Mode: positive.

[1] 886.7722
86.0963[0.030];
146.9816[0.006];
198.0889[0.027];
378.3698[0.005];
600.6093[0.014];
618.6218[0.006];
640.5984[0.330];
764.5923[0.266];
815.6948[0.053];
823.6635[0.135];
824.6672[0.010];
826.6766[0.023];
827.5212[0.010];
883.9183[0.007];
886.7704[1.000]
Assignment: No annotation. Eluted at 491 s.

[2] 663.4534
327.0773[0.034];
383.1397[0.087] C22H24O4P+;
439.2029[0.247] C26H32O4P+;
495.2650[0.654] C30H40O4P+;
551.3278[0.790] C34H48O4P+;
607.3900[0.896] C38H56O4P+ (loss of C4H8);
661.3156[0.018];
663.4521[1.000] C42H64O4P+ (precursor)
Assignment: [M+H]+, C42H63O4P, c1(C(C)(C)C)cc(C(C)(C)C)ccc1OP(=O)(Oc1ccc(C(C)(C)C)cc1C(C)(C)C)Oc1ccc(C(C)(C)C)cc1C(C)(C)C, Tris(2,4-di-tert-butylphenyl)phosphate [level 2]. (Organic acids and derivatives > Organic phosphoric acids and derivatives). Eluted at 456 s.

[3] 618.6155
95.0861[0.010];
236.2379[0.011];
238.2531[0.011];
250.2525[0.162] C17H32N+;
251.2478[0.011];
252.2720[0.061];
264.2680[0.298] C18H34N+;
265.2721[0.011];
278.2877[0.009];
282.2805[0.067] C18H36NO+;
312.3242[0.009];
361.2764[0.013];
392.3890[0.010];
600.6081[0.085] C41H78NO+ (loss of H2O);
616.6116[0.030];
616.6523[0.013];
618.6121[1.000] C41H80NO2+ (precursor)
Assignment: The ion is C41H80NO2+. Eluted at 492 s.

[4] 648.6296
252.2681[0.041] C17H34N+;
264.2685[0.148] C18H34N+;
265.2693[0.005];
266.2829[0.031] C18H36N+;
280.2630[0.008];
282.2780[0.024] C18H36NO+;
284.2954[0.030] C18H38NO+;
341.3004[0.011];
342.3052[0.010];
363.2926[0.005];
364.2913[0.008];
384.3810[0.014];
602.6166[0.007];
612.6063[0.021] C42H78NO+ (loss of 2 H2O);
618.6212[0.027] C41H80NO2+ (loss of CH2O);
630.5547[0.019];
630.6187[0.410] C42H80NO2+ (loss of H2O);
648.6270[1.000] C42H82NO3+ (precursor)
Assignment: Level 3: Cer 18:1;O2/24:1 | C42H81NO3 | [M+H]+. Eluted at 495 s.

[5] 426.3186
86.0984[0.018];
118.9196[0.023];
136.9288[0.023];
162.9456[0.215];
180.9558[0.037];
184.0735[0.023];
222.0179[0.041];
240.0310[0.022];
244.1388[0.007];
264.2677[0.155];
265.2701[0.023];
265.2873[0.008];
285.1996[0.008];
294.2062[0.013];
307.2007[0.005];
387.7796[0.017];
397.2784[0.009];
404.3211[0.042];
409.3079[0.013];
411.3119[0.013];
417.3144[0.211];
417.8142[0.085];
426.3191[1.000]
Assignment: Not annotated. Eluted at 469 s.

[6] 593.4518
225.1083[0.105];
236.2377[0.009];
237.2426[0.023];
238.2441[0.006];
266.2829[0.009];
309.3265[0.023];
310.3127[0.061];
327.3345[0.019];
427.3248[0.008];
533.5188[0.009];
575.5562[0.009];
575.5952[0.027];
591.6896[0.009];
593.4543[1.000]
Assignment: No annotation. Eluted at 497 s.

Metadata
Organism: Homo sapiens
Preparation in this study: Serum lipid extraction.
Clinical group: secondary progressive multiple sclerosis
Material: serum
Method: LC-QTOF positive mode
Title: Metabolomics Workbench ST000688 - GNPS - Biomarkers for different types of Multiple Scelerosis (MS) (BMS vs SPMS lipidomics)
